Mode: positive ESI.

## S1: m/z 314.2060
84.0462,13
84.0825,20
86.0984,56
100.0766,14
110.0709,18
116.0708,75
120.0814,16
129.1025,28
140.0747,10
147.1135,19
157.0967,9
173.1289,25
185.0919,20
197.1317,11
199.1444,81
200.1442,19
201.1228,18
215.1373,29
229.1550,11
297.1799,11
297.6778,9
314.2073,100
Ion C15H28N3O4+, likely [M+H]+ of C15H27N3O4; structure open. Estimated probability 0.94. Retention time: 2.0 min.
Peak formulas, by exact mass: m/z 314.2073 precursor; m/z 297.1799 C15H25N2O4+; m/z 229.1550 C11H21N2O3+; m/z 201.1228 C9H17N2O3+; m/z 200.1442 C14H18N+; m/z 199.1444 C10H19N2O2+; m/z 185.0919 C8H13N2O3+; m/z 173.1289 C8H17N2O2+; m/z 157.0967 C7H13N2O2+; m/z 147.1135 C6H15N2O2+; m/z 129.1025 C6H13N2O+; m/z 120.0814 C8H10N+; m/z 116.0708 C5H10NO2+; m/z 110.0709 C5H8N3+; m/z 100.0766 C5H10NO+

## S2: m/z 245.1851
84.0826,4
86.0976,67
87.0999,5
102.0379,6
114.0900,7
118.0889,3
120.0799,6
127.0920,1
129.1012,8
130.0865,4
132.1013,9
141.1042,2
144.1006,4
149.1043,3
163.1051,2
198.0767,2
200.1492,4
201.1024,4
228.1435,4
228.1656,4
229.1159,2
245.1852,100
Ion C12H25N2O3+, likely [M+H]+ of C12H24N2O3; structure open. Estimated probability 0.90. Retention time: 2.1 min.
Possible structures for C12H24N2O3 [M+H]+ (probability): Leucylleucine, CC(C)CC(N)C(=O)NC(CC(C)C)C(=O)O 0.21; H-Leu-Ile-OH, CCC(C)C(NC(=O)C(N)CC(C)C)C(=O)O 0.07; none of these 0.72
Peak formulas, by exact mass: m/z 245.1852 precursor; m/z 132.1013 C6H14NO2+; m/z 130.0865 C6H12NO2+; m/z 86.0976 C5H12N+

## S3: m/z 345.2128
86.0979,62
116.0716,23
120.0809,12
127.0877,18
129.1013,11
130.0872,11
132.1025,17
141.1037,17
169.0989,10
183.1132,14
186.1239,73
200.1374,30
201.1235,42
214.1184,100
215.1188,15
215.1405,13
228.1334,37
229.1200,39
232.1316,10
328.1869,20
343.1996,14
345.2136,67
Ion C15H29N4O5+, likely [M+H]+ of C15H28N4O5; structure open. Estimated probability 0.97. Retention time: 2.1 min.
Peak formulas, by exact mass: m/z 345.2136 precursor; m/z 328.1869 C15H26N3O5+; m/z 215.1405 C10H19N2O3+; m/z 214.1184 C9H16N3O3+; m/z 201.1235 C9H17N2O3+; m/z 186.1239 C8H16N3O2+; m/z 183.1132 C9H15N2O2+; m/z 132.1025 C6H14NO2+; m/z 130.0872 C6H12NO2+; m/z 127.0877 C6H11N2O+; m/z 120.0809 C8H10N+; m/z 116.0716 C5H10NO2+

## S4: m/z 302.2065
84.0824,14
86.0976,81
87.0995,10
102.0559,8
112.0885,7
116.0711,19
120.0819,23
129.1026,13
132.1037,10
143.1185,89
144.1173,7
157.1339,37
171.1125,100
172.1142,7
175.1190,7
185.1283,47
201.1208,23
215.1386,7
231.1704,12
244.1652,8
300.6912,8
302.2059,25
Ion C14H28N3O4+, likely [M+H]+ of C14H27N3O4; structure open. Estimated probability 0.91. Retention time: 2.1 min.
Possible structures for C14H27N3O4 [M+H]+ (probability): Ala-Leu-Val, CC(C)CC(NC(=O)C(C)N)C(=O)NC(C(=O)O)C(C)C 0.17; Ala-Ile-Val, CCC(C)C(NC(=O)C(C)N)C(=O)NC(C(=O)O)C(C)C 0.09; Ala-Val-Leu, CC(C)CC(NC(=O)C(NC(=O)C(C)N)C(C)C)C(=O)O 0.03; none of these 0.71
Peak formulas, by exact mass: m/z 302.2059 precursor; m/z 244.1652 C11H22N3O3+; m/z 231.1704 C11H23N2O3+; m/z 215.1386 C10H19N2O3+; m/z 185.1283 C9H17N2O2+; m/z 171.1125 C8H15N2O2+; m/z 157.1339 C8H17N2O+; m/z 143.1185 C7H15N2O+; m/z 129.1026 C6H13N2O+; m/z 120.0819 C8H10N+; m/z 116.0711 C5H10NO2+; m/z 102.0559 C4H8NO2+; m/z 86.0976 C5H12N+

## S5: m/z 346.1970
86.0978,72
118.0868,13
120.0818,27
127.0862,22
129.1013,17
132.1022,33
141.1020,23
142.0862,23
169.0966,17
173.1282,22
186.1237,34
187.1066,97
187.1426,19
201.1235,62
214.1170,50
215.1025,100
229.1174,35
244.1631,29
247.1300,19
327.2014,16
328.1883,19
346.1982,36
Ion C15H28N3O6+, likely [M+H]+ of C15H27N3O6; structure open. Estimated probability 0.97. Retention time: 2.2 min.
Peak formulas, by exact mass: m/z 346.1982 precursor; m/z 328.1883 C15H26N3O5+; m/z 247.1300 C10H19N2O5+; m/z 215.1025 C9H15N2O4+; m/z 201.1235 C9H17N2O3+; m/z 186.1237 C8H16N3O2+; m/z 173.1282 C8H17N2O2+; m/z 169.0966 C8H13N2O2+; m/z 142.0862 C7H12NO2+; m/z 141.1020 C7H13N2O+; m/z 132.1022 C6H14NO2+; m/z 127.0862 C6H11N2O+; m/z 120.0818 C8H10N+; m/z 118.0868 C5H12NO2+

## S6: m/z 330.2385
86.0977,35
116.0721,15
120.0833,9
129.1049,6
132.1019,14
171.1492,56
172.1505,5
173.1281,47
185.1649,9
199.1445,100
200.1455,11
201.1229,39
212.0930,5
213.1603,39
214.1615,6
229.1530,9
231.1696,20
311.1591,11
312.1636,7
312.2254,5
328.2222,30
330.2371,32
Ion C16H32N3O4+, likely [M+H]+ of C16H31N3O4; structure open. Estimated probability 0.98. Retention time: 2.4 min.
Peak formulas, by exact mass: m/z 330.2371 precursor; m/z 231.1696 C11H23N2O3+; m/z 213.1603 C11H21N2O2+; m/z 201.1229 C9H17N2O3+; m/z 199.1445 C10H19N2O2+; m/z 185.1649 C10H21N2O+; m/z 173.1281 C8H17N2O2+; m/z 171.1492 C9H19N2O+; m/z 132.1019 C6H14NO2+

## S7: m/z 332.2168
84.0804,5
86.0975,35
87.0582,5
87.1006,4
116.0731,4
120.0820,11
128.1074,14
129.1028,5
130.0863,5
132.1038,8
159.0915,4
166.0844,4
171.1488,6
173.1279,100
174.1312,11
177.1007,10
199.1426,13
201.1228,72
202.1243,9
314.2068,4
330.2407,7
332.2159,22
Ion C15H30N3O5+, likely [M+H]+ of C15H29N3O5; structure open. Class: Carboxylic acids and derivatives. Estimated probability 0.96. Retention time: 2.5 min.
Possible structures for C15H29N3O5 [M+H]+ (probability): Ser-Leu-Leu, CC(C)CC(NC(=O)C(CC(C)C)NC(=O)C(N)CO)C(=O)O 0.23; Ser-Leu-Ile, CCC(C)C(NC(=O)C(CC(C)C)NC(=O)C(N)CO)C(=O)O 0.09; Ser-Ile-Leu, CCC(C)C(NC(=O)C(N)CO)C(=O)NC(CC(C)C)C(=O)O 0.07; Ser-Ile-Ile, CCC(C)C(NC(=O)C(NC(=O)C(N)CO)C(C)CC)C(=O)O 0.05; none of these 0.56
Peak formulas, by exact mass: m/z 332.2159 precursor; m/z 314.2068 C15H28N3O4+; m/z 201.1228 C9H17N2O3+; m/z 173.1279 C8H17N2O2+; m/z 171.1488 C9H19N2O+; m/z 159.0915 C10H11N2+; m/z 130.0863 C6H12NO2+; m/z 129.1028 C6H13N2O+; m/z 128.1074 C7H14NO+; m/z 86.0975 C5H12N+; m/z 84.0804 C5H10N+

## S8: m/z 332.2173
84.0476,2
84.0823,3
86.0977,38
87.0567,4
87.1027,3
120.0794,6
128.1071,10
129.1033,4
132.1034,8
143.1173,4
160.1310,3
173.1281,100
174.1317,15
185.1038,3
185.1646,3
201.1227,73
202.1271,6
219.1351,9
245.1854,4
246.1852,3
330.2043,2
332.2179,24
Ion C15H30N3O5+, likely [M+H]+ of C15H29N3O5; structure open. Estimated probability 0.98. Retention time: 2.6 min.
Possible structures for C15H29N3O5 [M+H]+ (probability): Ser-Leu-Leu, CC(C)CC(NC(=O)C(CC(C)C)NC(=O)C(N)CO)C(=O)O 0.23; Ser-Leu-Ile, CCC(C)C(NC(=O)C(CC(C)C)NC(=O)C(N)CO)C(=O)O 0.09; Ser-Ile-Leu, CCC(C)C(NC(=O)C(N)CO)C(=O)NC(CC(C)C)C(=O)O 0.07; Ser-Ile-Ile, CCC(C)C(NC(=O)C(NC(=O)C(N)CO)C(C)CC)C(=O)O 0.05; none of these 0.56
Peak formulas, by exact mass: m/z 332.2179 precursor; m/z 245.1854 C12H25N2O3+; m/z 219.1351 C9H19N2O4+; m/z 201.1227 C9H17N2O3+; m/z 173.1281 C8H17N2O2+; m/z 143.1173 C7H15N2O+; m/z 128.1071 C7H14NO+

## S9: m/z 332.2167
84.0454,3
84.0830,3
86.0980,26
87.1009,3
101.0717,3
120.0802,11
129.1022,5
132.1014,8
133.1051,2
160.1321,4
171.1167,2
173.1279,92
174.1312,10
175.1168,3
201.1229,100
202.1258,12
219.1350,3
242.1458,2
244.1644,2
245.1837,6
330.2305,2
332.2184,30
Ion C15H30N3O5+, likely [M+H]+ of C15H29N3O5; structure open. Estimated probability 0.98. Retention time: 2.6 min.
Possible structures for C15H29N3O5 [M+H]+ (probability): Ser-Leu-Leu, CC(C)CC(NC(=O)C(CC(C)C)NC(=O)C(N)CO)C(=O)O 0.23; Ser-Leu-Ile, CCC(C)C(NC(=O)C(CC(C)C)NC(=O)C(N)CO)C(=O)O 0.09; Ser-Ile-Leu, CCC(C)C(NC(=O)C(N)CO)C(=O)NC(CC(C)C)C(=O)O 0.07; Ser-Ile-Ile, CCC(C)C(NC(=O)C(NC(=O)C(N)CO)C(C)CC)C(=O)O 0.05; none of these 0.56
Peak formulas, by exact mass: m/z 332.2184 precursor; m/z 201.1229 C9H17N2O3+; m/z 173.1279 C8H17N2O2+; m/z 132.1014 C6H14NO2+; m/z 129.1022 C6H13N2O+; m/z 120.0802 C8H10N+

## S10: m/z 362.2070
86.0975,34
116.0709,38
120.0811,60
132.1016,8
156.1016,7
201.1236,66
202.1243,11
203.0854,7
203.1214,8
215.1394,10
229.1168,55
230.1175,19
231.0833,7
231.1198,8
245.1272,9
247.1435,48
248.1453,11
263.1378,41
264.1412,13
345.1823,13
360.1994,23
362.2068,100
Ion C19H28N3O4+, likely [M+H]+ of C19H27N3O4; structure open. Class: Carboxylic acids and derivatives. Estimated probability 0.97. Retention time: 2.6 min.
Peak formulas, by exact mass: m/z 362.2068 precursor; m/z 345.1823 C19H25N2O4+; m/z 247.1435 C14H19N2O2+; m/z 215.1394 C10H19N2O3+; m/z 203.0854 C16H11+; m/z 201.1236 C9H17N2O3+; m/z 156.1016 C8H14NO2+; m/z 132.1016 C6H14NO2+; m/z 120.0811 C8H10N+; m/z 116.0709 C5H10NO2+; m/z 86.0975 C5H12N+

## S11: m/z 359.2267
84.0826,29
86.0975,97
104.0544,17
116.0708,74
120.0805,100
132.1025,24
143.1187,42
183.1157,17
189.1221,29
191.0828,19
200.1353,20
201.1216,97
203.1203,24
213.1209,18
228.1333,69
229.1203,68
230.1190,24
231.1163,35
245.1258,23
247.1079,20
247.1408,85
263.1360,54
Ion C16H31N4O5+, likely [M+H]+ of C16H30N4O5; structure open. Estimated probability 0.93. Retention time: 2.6 min.
Peak formulas, by exact mass: m/z 263.1360 C9H19N4O5+; m/z 247.1408 C9H19N4O4+; m/z 245.1258 C9H17N4O4+; m/z 230.1190 C14H16NO2+; m/z 229.1203 C13H15N3O+•; m/z 191.0828 C10H11N2O2+; m/z 143.1187 C7H15N2O+; m/z 132.1025 C6H14NO2+; m/z 120.0805 C8H10N+; m/z 116.0708 C5H10NO2+; m/z 86.0975 C5H12N+

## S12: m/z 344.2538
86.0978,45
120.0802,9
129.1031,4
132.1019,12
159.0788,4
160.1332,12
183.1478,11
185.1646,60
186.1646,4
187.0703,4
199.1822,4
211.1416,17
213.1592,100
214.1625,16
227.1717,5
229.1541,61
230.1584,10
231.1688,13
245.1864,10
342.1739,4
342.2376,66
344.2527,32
Ion C17H34N3O4+, likely [M+H]+ of C17H33N3O4; structure open. Estimated probability 0.98. Retention time: 2.7 min.
Peak formulas, by exact mass: m/z 344.2527 precursor; m/z 245.1864 C12H25N2O3+; m/z 229.1541 C11H21N2O3+; m/z 213.1592 C11H21N2O2+; m/z 185.1646 C10H21N2O+; m/z 160.1332 C8H18NO2+; m/z 132.1019 C6H14NO2+; m/z 129.1031 C6H13N2O+; m/z 120.0802 C8H10N+

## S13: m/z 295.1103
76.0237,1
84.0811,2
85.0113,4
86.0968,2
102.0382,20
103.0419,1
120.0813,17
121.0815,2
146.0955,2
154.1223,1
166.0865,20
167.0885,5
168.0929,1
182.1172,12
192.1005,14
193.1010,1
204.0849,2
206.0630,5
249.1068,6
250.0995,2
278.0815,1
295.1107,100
Ion C14H19N2O3S+, likely [M+H]+ of C14H18N2O3S; structure open. Estimated probability 0.87. Retention time: 3.0 min.
Possible structures for C14H18N2O3S [M+H]+ (probability): CC1NC(C(=O)NC(Cc2ccccc2)C(=O)O)CS1 0.20; none of these 0.80
Peak formulas, by exact mass: m/z 295.1107 precursor; m/z 249.1068 C13H17N2OS+; m/z 206.0630 C11H12NOS+; m/z 204.0849 C12H14NS+; m/z 182.1172 C10H16NO2+; m/z 166.0865 C9H12NO2+; m/z 154.1223 C9H16NO+; m/z 120.0813 C8H10N+; m/z 102.0382 C4H8NS+; m/z 86.0968 C5H12N+; m/z 85.0113 C4H5S+; m/z 84.0811 C5H10N+

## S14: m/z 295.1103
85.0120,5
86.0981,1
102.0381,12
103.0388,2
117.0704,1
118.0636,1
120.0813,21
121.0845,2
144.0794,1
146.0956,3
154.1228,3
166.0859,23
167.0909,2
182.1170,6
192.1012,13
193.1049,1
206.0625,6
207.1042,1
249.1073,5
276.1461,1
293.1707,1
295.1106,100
Ion C14H19N2O3S+, likely [M+H]+ of C14H18N2O3S; structure open. Class: Carboxylic acids and derivatives. Estimated probability 0.88. Retention time: 3.0 min.
Possible structures for C14H18N2O3S [M+H]+ (probability): CC1NC(C(=O)NC(Cc2ccccc2)C(=O)O)CS1 0.20; none of these 0.80
Peak formulas, by exact mass: m/z 295.1106 precursor; m/z 249.1073 C13H17N2OS+; m/z 192.1012 C11H14NO2+; m/z 182.1170 C10H16NO2+; m/z 166.0859 C9H12NO2+; m/z 154.1228 C9H16NO+; m/z 120.0813 C8H10N+; m/z 117.0704 C9H9+; m/z 102.0381 C4H8NS+

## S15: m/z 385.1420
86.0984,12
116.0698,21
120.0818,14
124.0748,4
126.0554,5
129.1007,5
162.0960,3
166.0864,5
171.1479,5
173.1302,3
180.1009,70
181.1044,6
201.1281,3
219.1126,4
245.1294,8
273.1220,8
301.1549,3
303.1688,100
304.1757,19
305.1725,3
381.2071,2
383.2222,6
Unknown. Retention time: 3.1 min.

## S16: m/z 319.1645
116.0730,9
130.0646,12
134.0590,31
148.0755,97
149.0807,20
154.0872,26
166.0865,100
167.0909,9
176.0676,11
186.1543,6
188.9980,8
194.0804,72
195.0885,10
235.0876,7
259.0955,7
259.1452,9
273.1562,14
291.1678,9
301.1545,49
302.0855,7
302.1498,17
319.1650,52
Ion C17H23N2O4+, likely [M+H]+ of C17H22N2O4; structure open. Estimated probability 0.91. Retention time: 3.5 min.
Peak formulas, by exact mass: m/z 319.1650 precursor; m/z 301.1545 C17H21N2O3+; m/z 259.1452 C15H19N2O2+; m/z 235.0876 C15H11N2O+; m/z 195.0885 C10H13NO3+•; m/z 166.0865 C9H12NO2+; m/z 154.0872 C8H12NO2+; m/z 148.0755 C9H10NO+; m/z 130.0646 C9H8N+

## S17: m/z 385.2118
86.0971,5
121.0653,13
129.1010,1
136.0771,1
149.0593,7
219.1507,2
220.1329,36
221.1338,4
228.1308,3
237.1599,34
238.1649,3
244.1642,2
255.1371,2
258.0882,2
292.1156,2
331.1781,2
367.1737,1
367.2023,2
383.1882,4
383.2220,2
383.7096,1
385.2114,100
Ion formula C22H29N2O4+; adduct and structure open. Estimated probability 0.99. Retention time: 3.5 min.
Peak formulas, by exact mass: m/z 385.2114 precursor; m/z 367.2023 C22H27N2O3+; m/z 255.1371 C17H19O2+; m/z 237.1599 C13H21N2O2+; m/z 220.1329 C13H18NO2+; m/z 219.1507 C13H19N2O+; m/z 149.0593 C9H9O2+; m/z 121.0653 C8H9O+; m/z 86.0971 C5H12N+

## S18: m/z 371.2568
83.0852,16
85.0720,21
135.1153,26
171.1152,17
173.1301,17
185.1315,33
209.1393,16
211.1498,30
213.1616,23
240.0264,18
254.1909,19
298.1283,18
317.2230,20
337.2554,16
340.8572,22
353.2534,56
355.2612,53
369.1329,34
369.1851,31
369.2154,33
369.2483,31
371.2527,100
No confident match or formula. Retention time: 4.3 min.

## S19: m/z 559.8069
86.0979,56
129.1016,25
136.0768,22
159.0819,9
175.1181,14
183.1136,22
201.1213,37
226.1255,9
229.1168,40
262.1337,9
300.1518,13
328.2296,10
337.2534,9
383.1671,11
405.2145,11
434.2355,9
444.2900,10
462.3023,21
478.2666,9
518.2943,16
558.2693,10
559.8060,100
Not annotated. Retention time: 4.8 min.

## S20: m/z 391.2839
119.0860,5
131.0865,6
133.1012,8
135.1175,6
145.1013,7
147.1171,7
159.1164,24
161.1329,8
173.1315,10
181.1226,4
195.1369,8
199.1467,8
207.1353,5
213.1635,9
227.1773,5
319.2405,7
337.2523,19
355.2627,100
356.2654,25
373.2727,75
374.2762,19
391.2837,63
Ion formula C24H39O4+; adduct and structure open. Estimated probability 1.00. Retention time: 5.2 min.
Peak formulas, by exact mass: m/z 391.2837 precursor; m/z 373.2727 C24H37O3+; m/z 355.2627 C24H35O2+; m/z 337.2523 C24H33O+; m/z 213.1635 C16H21+; m/z 181.1226 C11H17O2+; m/z 161.1329 C12H17+; m/z 159.1164 C12H15+; m/z 147.1171 C11H15+; m/z 145.1013 C11H13+; m/z 135.1175 C10H15+; m/z 133.1012 C10H13+; m/z 131.0865 C10H11+; m/z 119.0860 C9H11+

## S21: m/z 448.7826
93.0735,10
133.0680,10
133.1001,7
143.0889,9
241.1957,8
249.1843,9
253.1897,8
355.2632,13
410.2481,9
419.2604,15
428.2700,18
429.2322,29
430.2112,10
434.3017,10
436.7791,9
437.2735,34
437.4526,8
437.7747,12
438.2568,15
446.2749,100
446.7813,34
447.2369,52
Not annotated. Retention time: 5.2 min.

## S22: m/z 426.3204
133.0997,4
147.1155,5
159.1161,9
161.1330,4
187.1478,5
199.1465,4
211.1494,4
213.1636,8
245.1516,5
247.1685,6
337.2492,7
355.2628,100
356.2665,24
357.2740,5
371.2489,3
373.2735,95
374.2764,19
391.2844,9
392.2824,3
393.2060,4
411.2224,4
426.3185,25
[M+NH4]+ of C24H40O5: cholic acid, CC(CCC(=O)O)C1CCC2C3C(O)CC4CC(O)CCC4(C)C3CC(O)C12C, or an isomer much like it. Estimated probability 0.91. Retention time: 5.6 min.
Possible structures for C24H40O5 [M+NH4]+ (probability): cholic acid, CC(CCC(=O)O)C1CCC2C3C(O)CC4CC(O)CCC4(C)C3CC(O)C12C 0.36; Muricholic acid, CC(CCC(=O)O)C1CCC2C3C(O)C(O)C4CC(O)CCC4(C)C3CCC12C 0.16; 1,3,12-Trihydroxycholan-24-oic acid, CC(CCC(=O)O)C1CCC2C3CCC4CC(O)CC(O)C4(C)C3CC(O)C12C 0.05; avicholic acid, CC(CCC(=O)O)C1C(O)CC2C3C(O)CC4CC(O)CCC4(C)C3CCC21C 0.04; 6a,12a-Dihydroxylithocholic acid, CC(CCC(=O)O)C1CCC2C3CC(O)C4CC(O)CCC4(C)C3CC(O)C12C 0.04; none of these 0.35
Peak formulas, by exact mass: m/z 426.3185 precursor; m/z 391.2844 C24H39O4+; m/z 373.2735 C24H37O3+; m/z 355.2628 C24H35O2+; m/z 213.1636 C16H21+; m/z 211.1494 C16H19+; m/z 187.1478 C14H19+

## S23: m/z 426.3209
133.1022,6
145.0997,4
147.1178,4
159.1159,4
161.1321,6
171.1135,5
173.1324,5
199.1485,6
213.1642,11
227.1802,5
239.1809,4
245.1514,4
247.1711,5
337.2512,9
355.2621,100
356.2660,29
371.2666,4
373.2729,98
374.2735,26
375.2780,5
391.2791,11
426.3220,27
Tentative: cholic acid (C24H40O5, [M+NH4]+), CC(CCC(=O)O)C1CCC2C3C(O)CC4CC(O)CCC4(C)C3CC(O)C12C, or a close isomer. Retention time: 5.6 min.
Peak formulas, by exact mass: m/z 426.3220 precursor; m/z 373.2729 C24H37O3+; m/z 355.2621 C24H35O2+; m/z 227.1802 C17H23+; m/z 213.1642 C16H21+; m/z 199.1485 C15H19+; m/z 173.1324 C13H17+; m/z 161.1321 C12H17+; m/z 147.1178 C11H15+; m/z 133.1022 C10H13+

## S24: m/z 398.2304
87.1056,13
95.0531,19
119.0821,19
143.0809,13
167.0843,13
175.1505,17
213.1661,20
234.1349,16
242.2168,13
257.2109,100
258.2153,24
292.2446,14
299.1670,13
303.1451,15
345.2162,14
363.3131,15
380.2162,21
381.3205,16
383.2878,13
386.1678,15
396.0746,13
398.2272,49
lysophosphatidylethanolamine; LPE 12:0; C17H36NO7P; [M+H]+. Branching and the place of the chain on the backbone are not determined. Retention time: 5.7 min.
Peak formulas, by exact mass: m/z 398.2272 precursor; m/z 257.2109 C15H29O3+; m/z 167.0843 C6H16O3P+

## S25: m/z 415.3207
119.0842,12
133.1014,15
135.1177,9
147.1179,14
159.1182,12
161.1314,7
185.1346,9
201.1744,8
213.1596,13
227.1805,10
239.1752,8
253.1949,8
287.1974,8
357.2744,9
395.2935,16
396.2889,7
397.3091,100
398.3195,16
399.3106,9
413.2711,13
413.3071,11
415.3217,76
Ion formula C27H43O3+; adduct and structure open. Class: Steroids and steroid derivatives. Estimated probability 0.99. Retention time: 5.8 min.
Peak formulas, by exact mass: m/z 415.3217 precursor; m/z 398.3195 C27H42O2+•; m/z 397.3091 C27H41O2+; m/z 253.1949 C19H25+; m/z 227.1805 C17H23+; m/z 147.1179 C11H15+; m/z 135.1177 C10H15+; m/z 133.1014 C10H13+

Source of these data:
Species: Mus musculus
MS platform: maXis
Study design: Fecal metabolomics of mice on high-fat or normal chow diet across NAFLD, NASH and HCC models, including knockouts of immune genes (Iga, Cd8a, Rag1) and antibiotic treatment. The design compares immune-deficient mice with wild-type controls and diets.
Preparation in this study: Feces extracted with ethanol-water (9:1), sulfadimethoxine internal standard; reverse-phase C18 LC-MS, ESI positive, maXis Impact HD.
Sample metadata: extract: ethanol-water (9:1); antibiotics: none; material: feces; strain: FVB; time: 5 months; method: reverse phase C18, ESI positive, maXis Impact HD; health: NASH driven HCC, TGFbrko; treatment: high-fat diet
Project: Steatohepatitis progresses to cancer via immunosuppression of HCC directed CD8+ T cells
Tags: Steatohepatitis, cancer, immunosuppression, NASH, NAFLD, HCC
